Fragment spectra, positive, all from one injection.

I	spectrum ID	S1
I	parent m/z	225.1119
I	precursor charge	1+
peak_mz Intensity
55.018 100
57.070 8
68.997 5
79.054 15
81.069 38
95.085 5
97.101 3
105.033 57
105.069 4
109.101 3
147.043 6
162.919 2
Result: Ion formula C12H17O4+; adduct and structure open. Confidence 0.99. Elutes at 43.8 min.
Peaks: 147.043 C9H7O2+ | 105.069 C8H9+ | 105.033 C7H5O+ | 95.085 C7H11+ | 81.069 C6H9+ | 79.054 C6H7+ | 68.997 C3HO2+ | 57.070 C4H9+ | 55.018 C3H3O+

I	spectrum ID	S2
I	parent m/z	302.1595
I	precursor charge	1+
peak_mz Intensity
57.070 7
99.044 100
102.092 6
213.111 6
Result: C14H24NO6+; most likely C14H20O6 as [M+NH4]+. No structure assigned. Confidence 0.95. Elutes at 44.1 min.
Peaks: 213.111 C11H17O4+ | 99.044 C5H7O2+ | 57.070 C4H9+

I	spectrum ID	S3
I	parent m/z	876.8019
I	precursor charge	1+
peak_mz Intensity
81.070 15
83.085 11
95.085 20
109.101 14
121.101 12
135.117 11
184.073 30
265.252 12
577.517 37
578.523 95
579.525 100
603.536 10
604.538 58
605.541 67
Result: Level 3: TG 52:2 | C55H102O6 | [M+NH4]+. Elutes at 44.0 min.
Peaks: 577.517 C37H69O4+ | 265.252 C18H33O+ | 135.117 C10H15+ | 121.101 C9H13+ | 109.101 C8H13+ | 95.085 C7H11+ | 83.085 C6H11+ | 81.070 C6H9+

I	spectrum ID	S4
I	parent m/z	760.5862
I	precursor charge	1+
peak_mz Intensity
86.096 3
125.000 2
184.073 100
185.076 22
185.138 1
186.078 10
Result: [M+H]+ of PC 34:1, C42H82NO8P (rule-based lipid annotation). Only the total of carbons and double bonds is known. Elutes at 43.8 min.
Peaks: 184.073 C5H15NO4P+

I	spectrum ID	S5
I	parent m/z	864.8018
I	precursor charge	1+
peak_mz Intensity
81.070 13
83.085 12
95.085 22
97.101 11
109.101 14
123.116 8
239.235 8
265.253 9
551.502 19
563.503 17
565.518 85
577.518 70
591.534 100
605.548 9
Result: triacylglycerol; TG 51:1; C54H102O6; [M+NH4]+. Only the total of carbons and double bonds is known. Elutes at 44.1 min.
Peaks: 605.548 C39H73O4+ | 591.534 C38H71O4+ | 577.518 C37H69O4+ | 565.518 C36H69O4+ | 563.503 C36H67O4+ | 551.502 C35H67O4+ | 265.253 C18H33O+ | 123.116 C9H15+ | 109.101 C8H13+ | 97.101 C7H13+ | 95.085 C7H11+ | 83.085 C6H11+ | 81.070 C6H9+

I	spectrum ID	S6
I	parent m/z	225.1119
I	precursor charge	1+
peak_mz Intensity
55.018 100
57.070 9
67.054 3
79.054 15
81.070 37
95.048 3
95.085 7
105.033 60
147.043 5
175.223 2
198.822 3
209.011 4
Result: Ion formula C12H17O4+; adduct and structure open. Confidence 0.99. Elutes at 44.1 min.
Peaks: 147.043 C9H7O2+ | 105.033 C7H5O+ | 95.085 C7H11+ | 81.070 C6H9+ | 79.054 C6H7+ | 57.070 C4H9+ | 55.018 C3H3O+

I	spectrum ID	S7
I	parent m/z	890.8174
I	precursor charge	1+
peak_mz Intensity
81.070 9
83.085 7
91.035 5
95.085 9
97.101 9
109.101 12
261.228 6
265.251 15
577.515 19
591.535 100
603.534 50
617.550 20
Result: [M+NH4]+ of TG 53:2, C56H104O6 (rule-based lipid annotation). Sum composition; the individual chains are not resolved. Elutes at 43.9 min.
Peaks: 617.550 C40H73O4+ | 603.534 C39H71O4+ | 591.535 C38H71O4+ | 265.251 C18H33O+ | 109.101 C8H13+ | 97.101 C7H13+ | 95.085 C7H11+ | 83.085 C6H11+ | 81.070 C6H9+

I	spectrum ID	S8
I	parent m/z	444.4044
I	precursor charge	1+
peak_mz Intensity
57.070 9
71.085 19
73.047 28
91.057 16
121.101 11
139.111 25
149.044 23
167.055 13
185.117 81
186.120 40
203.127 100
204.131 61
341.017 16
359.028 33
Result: C26H54NO4+; most likely C26H50O4 as [M+NH4]+. No structure assigned. Confidence 0.99. Elutes at 43.9 min.
Chance of each structure for C26H50O4 [M+NH4]+: bis (2ethylhexyl) sebacate, CCCCC(CC)COC(=O)CCCCCCCCC(=O)OCC(CC)CCCC (0.30) | Dioctyl sebacate, CCCCCCCCOC(=O)CCCCCCCCC(=O)OCCCCCCCC (0.07) | other (0.63)
Peaks: 203.127 C10H19O4+ | 185.117 C10H17O3+ | 139.111 C9H15O+ | 121.101 C9H13+ | 71.085 C5H11+ | 57.070 C4H9+

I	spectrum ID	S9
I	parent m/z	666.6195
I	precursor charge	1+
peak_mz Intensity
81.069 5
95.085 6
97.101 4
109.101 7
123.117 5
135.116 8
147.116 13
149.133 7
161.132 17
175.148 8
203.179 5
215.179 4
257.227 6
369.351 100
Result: [M+NH4]+ of CE 18:2, C45H76O2 (rule-based lipid annotation). Elutes at 43.8 min.
Peaks: 369.351 C27H45+ | 257.227 C19H29+ | 215.179 C16H23+ | 203.179 C15H23+ | 175.148 C13H19+ | 161.132 C12H17+ | 149.133 C11H17+ | 147.116 C11H15+ | 135.116 C10H15+ | 123.117 C9H15+ | 109.101 C8H13+ | 97.101 C7H13+ | 95.085 C7H11+ | 81.069 C6H9+

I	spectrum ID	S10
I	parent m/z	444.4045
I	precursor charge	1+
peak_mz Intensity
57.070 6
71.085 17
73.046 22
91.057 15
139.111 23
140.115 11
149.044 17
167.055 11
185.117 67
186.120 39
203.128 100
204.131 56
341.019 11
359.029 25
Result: C26H54NO4+; most likely C26H50O4 as [M+NH4]+. No structure assigned. Likely class: Fatty Acyls. Confidence 0.99. Elutes at 44.1 min.
Chance of each structure for C26H50O4 [M+NH4]+: bis (2ethylhexyl) sebacate, CCCCC(CC)COC(=O)CCCCCCCCC(=O)OCC(CC)CCCC (0.30) | Dioctyl sebacate, CCCCCCCCOC(=O)CCCCCCCCC(=O)OCCCCCCCC (0.07) | other (0.63)
Peaks: 203.128 C10H19O4+ | 185.117 C10H17O3+ | 139.111 C9H15O+ | 71.085 C5H11+ | 57.070 C4H9+

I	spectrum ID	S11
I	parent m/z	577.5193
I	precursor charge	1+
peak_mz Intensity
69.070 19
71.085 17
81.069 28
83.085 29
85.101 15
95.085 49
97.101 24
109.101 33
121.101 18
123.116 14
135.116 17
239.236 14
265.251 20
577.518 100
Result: Ion formula C37H69O4+; adduct and structure open. Confidence 1.00. Elutes at 44.1 min.
Peaks: 577.518 C37H69O4+ (precursor) | 265.251 C18H33O+ | 239.236 C16H31O+ | 135.116 C10H15+ | 123.116 C9H15+ | 121.101 C9H13+ | 109.101 C8H13+ | 97.101 C7H13+ | 95.085 C7H11+ | 85.101 C6H13+ | 83.085 C6H11+ | 81.069 C6H9+ | 71.085 C5H11+ | 69.070 C5H9+

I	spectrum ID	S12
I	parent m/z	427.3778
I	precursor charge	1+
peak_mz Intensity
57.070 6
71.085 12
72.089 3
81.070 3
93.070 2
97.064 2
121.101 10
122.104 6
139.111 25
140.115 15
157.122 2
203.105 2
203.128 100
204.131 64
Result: C26H51O4+; most likely C26H50O4 as [M+H]+. No structure assigned. Likely class: Fatty Acyls. Confidence 0.99. Elutes at 43.8 min.
Chance of each structure for C26H50O4 [M+H]+: bis (2ethylhexyl) sebacate, CCCCC(CC)COC(=O)CCCCCCCCC(=O)OCC(CC)CCCC (0.30) | Dioctyl sebacate, CCCCCCCCOC(=O)CCCCCCCCC(=O)OCCCCCCCC (0.18) | bis(6-methylheptyl) decanedioate, CC(C)CCCCCOC(=O)CCCCCCCCC(=O)OCCCCCC(C)C (0.05) | bis(2-ethylhexyl) 2-ethyloctanedioate, CCCCC(CC)COC(=O)CCCCCC(CC)C(=O)OCC(CC)CCCC (0.04) | other (0.43)
Peaks: 203.128 C10H19O4+ | 139.111 C9H15O+ | 121.101 C9H13+ | 71.085 C5H11+ | 57.070 C4H9+

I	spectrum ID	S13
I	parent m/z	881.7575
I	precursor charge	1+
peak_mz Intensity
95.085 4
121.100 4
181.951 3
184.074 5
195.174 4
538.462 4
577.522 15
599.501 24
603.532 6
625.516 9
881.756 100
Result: C55H102NaO6+; most likely C55H102O6 as [M+Na]+. No structure assigned. Likely class: Glycerolipids. Confidence 0.94. Elutes at 43.9 min.
Peaks: 881.756 C55H102NaO6+ (precursor) | 625.516 C39H70NaO4+ | 195.174 C13H23O+ | 121.100 C9H13+ | 95.085 C7H11+

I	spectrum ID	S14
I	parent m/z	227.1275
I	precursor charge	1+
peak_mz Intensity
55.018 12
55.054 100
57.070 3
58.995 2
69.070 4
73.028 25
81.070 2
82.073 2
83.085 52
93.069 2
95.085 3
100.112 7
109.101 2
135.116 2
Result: Ion formula C12H19O4+; adduct and structure open. Confidence 1.00. Elutes at 43.8 min.
Peaks: 83.085 C6H11+ | 73.028 C3H5O2+ | 55.054 C4H7+ | 55.018 C3H3O+

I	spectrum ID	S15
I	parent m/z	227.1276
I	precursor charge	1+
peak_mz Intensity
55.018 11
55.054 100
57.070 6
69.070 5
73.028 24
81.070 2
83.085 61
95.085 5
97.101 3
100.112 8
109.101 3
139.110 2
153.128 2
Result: Ion formula C12H19O4+; adduct and structure open. Confidence 1.00. Elutes at 44.0 min.
Peaks: 95.085 C7H11+ | 83.085 C6H11+ | 73.028 C3H5O2+ | 69.070 C5H9+ | 57.070 C4H9+ | 55.054 C4H7+ | 55.018 C3H3O+

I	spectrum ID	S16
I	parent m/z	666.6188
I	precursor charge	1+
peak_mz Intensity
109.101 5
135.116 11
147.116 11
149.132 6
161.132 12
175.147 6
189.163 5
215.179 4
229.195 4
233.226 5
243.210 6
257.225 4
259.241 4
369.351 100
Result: [M+NH4]+ of CE 18:2, C45H76O2 (rule-based lipid annotation). Double-bond position and branching are not determined. Elutes at 44.0 min.
Peaks: 369.351 C27H45+ | 259.241 C19H31+ | 257.225 C19H29+ | 243.210 C18H27+ | 233.226 C17H29+ | 229.195 C17H25+ | 215.179 C16H23+ | 189.163 C14H21+ | 175.147 C13H19+ | 161.132 C12H17+ | 149.132 C11H17+ | 147.116 C11H15+ | 135.116 C10H15+ | 109.101 C8H13+

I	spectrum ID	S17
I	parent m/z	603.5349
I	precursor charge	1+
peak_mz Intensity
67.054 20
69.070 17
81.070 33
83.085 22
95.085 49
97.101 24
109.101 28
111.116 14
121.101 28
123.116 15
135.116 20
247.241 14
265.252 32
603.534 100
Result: Ion formula C39H71O4+; adduct and structure open. Likely class: Glycerolipids. Confidence 1.00. Elutes at 43.9 min.
Peaks: 603.534 C39H71O4+ (precursor) | 265.252 C18H33O+ | 247.241 C18H31+ | 135.116 C10H15+ | 123.116 C9H15+ | 121.101 C9H13+ | 111.116 C8H15+ | 109.101 C8H13+ | 97.101 C7H13+ | 95.085 C7H11+ | 83.085 C6H11+ | 81.070 C6H9+ | 69.070 C5H9+ | 67.054 C5H7+

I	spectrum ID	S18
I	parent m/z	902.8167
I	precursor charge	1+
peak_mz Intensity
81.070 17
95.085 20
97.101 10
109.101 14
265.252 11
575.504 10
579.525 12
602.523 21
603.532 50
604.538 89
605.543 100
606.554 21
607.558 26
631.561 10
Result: triacylglycerol; TG 54:3; C57H104O6; [M+NH4]+. Elutes at 43.9 min.
Peaks: 603.532 C39H71O4+ | 602.523 C39H70O4+• | 575.504 C37H67O4+ | 265.252 C18H33O+ | 109.101 C8H13+ | 97.101 C7H13+ | 95.085 C7H11+ | 81.070 C6H9+

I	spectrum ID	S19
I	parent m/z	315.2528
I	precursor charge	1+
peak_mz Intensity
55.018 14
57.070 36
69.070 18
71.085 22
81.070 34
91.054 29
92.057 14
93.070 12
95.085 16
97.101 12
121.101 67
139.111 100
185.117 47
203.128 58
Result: Formula C18H34O4, ion [M+H]+. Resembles Dibutyl sebacate (C(C)CCOC(=O)CCCCCCCCC(=O)OCCCC) but not peak for peak; possibly an isomer. Elutes at 43.9 min.
Peaks: 203.128 C10H19O4+ | 185.117 C10H17O3+ | 139.111 C9H15O+ | 121.101 C9H13+ | 97.101 C7H13+ | 95.085 C7H11+ | 93.070 C7H9+ | 81.070 C6H9+ | 69.070 C5H9+ | 57.070 C4H9+

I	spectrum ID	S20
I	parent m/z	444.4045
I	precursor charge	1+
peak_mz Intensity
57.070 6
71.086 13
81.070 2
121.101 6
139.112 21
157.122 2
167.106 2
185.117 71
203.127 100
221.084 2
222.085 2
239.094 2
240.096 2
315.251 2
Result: Ion formula C26H54NO4+; adduct and structure open. Confidence 1.00. Elutes at 43.9 min.
Peaks: 203.127 C10H19O4+ | 185.117 C10H17O3+ | 139.112 C9H15O+ | 121.101 C9H13+ | 71.086 C5H11+ | 57.070 C4H9+

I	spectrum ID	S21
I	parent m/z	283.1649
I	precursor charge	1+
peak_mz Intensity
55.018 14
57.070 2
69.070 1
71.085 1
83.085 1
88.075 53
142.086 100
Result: Ion formula probably C14H23N2O4+. Confidence 0.74. Elutes at 43.8 min.
Peaks: 142.086 C7H12NO2+ | 88.075 C4H10NO+ | 55.018 C3H3O+

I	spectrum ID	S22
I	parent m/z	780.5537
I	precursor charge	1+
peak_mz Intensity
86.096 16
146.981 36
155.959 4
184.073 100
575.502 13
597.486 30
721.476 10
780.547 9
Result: Ion formula C42H80NNaO8P+; adduct and structure open. Confidence 0.99. Elutes at 43.9 min.
Peaks: 780.547 C42H80NNaO8P+ (precursor) | 721.476 C39H71NaO8P+ | 575.502 C37H67O4+ | 146.981 C2H5NaO4P+ | 86.096 C5H12N+

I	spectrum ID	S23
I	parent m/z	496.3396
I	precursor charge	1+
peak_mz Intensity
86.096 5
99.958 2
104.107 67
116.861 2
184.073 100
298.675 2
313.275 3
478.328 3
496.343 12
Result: Level 3: LPC 16:0 | C24H50NO7P | [M+H]+. Elutes at 43.8 min.
Peaks: 496.343 C24H51NO7P+ (precursor) | 184.073 C5H15NO4P+ | 104.107 C5H14NO+ | 86.096 C5H12N+

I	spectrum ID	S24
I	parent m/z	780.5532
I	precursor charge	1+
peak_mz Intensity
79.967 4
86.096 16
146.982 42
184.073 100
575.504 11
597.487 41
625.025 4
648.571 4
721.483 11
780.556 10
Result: Ion formula C42H80NNaO8P+; adduct and structure open. Likely class: Glycerophospholipids. Confidence 0.99. Elutes at 44.1 min.
Peaks: 780.556 C42H80NNaO8P+ (precursor) | 597.487 C39H65O4+ | 146.982 C2H5NaO4P+ | 86.096 C5H12N+

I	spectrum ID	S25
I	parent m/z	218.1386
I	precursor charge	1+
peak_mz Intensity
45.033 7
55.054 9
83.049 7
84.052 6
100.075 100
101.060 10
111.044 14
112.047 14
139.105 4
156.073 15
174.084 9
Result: Ion formula C10H20NO4+; adduct and structure open. Confidence 1.00. Elutes at 44.0 min.
Peaks: 111.044 C6H7O2+ | 101.060 C5H9O2+ | 100.075 C5H10NO+ | 83.049 C5H7O+ | 55.054 C4H7+ | 45.033 C2H5O+

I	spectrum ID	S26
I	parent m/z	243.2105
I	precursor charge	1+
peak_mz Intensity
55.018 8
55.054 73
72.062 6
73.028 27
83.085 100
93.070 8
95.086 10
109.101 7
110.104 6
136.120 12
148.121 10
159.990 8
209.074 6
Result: Ion formula C18H27+; adduct and structure open. Confidence 0.91. Elutes at 43.8 min.
Peaks: 109.101 C8H13+ | 95.086 C7H11+ | 93.070 C7H9+ | 83.085 C6H11+ | 55.054 C4H7+

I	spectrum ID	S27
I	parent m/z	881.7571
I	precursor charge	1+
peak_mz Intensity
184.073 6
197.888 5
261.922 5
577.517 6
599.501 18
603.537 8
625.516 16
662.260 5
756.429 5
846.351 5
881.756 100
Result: No annotation. Elutes at 44.1 min.

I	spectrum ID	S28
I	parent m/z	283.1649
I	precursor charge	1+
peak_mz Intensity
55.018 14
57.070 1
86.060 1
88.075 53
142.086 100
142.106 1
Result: Ion formula probably C14H23N2O4+. Confidence 0.74. Elutes at 44.0 min.
Peaks: 142.086 C7H12NO2+ | 88.075 C4H10NO+ | 55.018 C3H3O+

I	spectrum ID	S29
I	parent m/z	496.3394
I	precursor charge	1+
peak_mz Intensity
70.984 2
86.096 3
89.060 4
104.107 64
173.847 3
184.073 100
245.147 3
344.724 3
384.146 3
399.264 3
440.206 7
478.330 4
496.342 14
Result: Lipid: LPC 16:0 (C24H50NO7P, [M+H]+). Elutes at 44.0 min.
Peaks: 496.342 C24H51NO7P+ (precursor) | 184.073 C5H15NO4P+ | 104.107 C5H14NO+

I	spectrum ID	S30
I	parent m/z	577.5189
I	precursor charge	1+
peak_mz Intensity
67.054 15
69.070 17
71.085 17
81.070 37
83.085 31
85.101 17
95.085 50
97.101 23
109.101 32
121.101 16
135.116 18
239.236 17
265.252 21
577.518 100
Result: Ion formula C37H69O4+; adduct and structure open. Confidence 1.00. Elutes at 43.9 min.
Peaks: 577.518 C37H69O4+ (precursor) | 265.252 C18H33O+ | 239.236 C16H31O+ | 135.116 C10H15+ | 121.101 C9H13+ | 109.101 C8H13+ | 97.101 C7H13+ | 95.085 C7H11+ | 85.101 C6H13+ | 83.085 C6H11+ | 81.070 C6H9+ | 71.085 C5H11+ | 69.070 C5H9+ | 67.054 C5H7+

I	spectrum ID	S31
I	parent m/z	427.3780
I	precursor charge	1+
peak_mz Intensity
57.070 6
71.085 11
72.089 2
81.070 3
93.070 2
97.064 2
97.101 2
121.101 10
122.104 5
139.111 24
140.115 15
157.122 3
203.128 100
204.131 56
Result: C26H51O4+; most likely C26H50O4 as [M+H]+. No structure assigned. Confidence 0.99. Elutes at 44.0 min.
Chance of each structure for C26H50O4 [M+H]+: bis (2ethylhexyl) sebacate, CCCCC(CC)COC(=O)CCCCCCCCC(=O)OCC(CC)CCCC (0.30) | Dioctyl sebacate, CCCCCCCCOC(=O)CCCCCCCCC(=O)OCCCCCCCC (0.18) | bis(6-methylheptyl) decanedioate, CC(C)CCCCCOC(=O)CCCCCCCCC(=O)OCCCCCC(C)C (0.05) | bis(2-ethylhexyl) 2-ethyloctanedioate, CCCCC(CC)COC(=O)CCCCCC(CC)C(=O)OCC(CC)CCCC (0.04) | other (0.43)
Peaks: 203.128 C10H19O4+ | 139.111 C9H15O+ | 121.101 C9H13+ | 71.085 C5H11+ | 57.070 C4H9+

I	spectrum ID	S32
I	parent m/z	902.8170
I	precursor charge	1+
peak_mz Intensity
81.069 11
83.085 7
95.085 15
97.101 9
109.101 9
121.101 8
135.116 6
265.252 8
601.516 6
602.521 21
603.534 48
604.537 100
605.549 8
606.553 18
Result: triacylglycerol; TG 54:3; C57H104O6; [M+NH4]+. Elutes at 44.0 min.
Peaks: 605.549 C39H73O4+ | 603.534 C39H71O4+ | 601.516 C39H69O4+ | 265.252 C18H33O+ | 135.116 C10H15+ | 121.101 C9H13+ | 109.101 C8H13+ | 97.101 C7H13+ | 95.085 C7H11+ | 83.085 C6H11+ | 81.069 C6H9+

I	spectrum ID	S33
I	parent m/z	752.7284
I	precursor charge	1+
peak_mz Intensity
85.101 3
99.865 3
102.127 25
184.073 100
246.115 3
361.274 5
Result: Not annotated. Elutes at 43.8 min.

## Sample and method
Source: Homo sapiens
Mass spectrometer: Orbitrap Eclipse
Preparation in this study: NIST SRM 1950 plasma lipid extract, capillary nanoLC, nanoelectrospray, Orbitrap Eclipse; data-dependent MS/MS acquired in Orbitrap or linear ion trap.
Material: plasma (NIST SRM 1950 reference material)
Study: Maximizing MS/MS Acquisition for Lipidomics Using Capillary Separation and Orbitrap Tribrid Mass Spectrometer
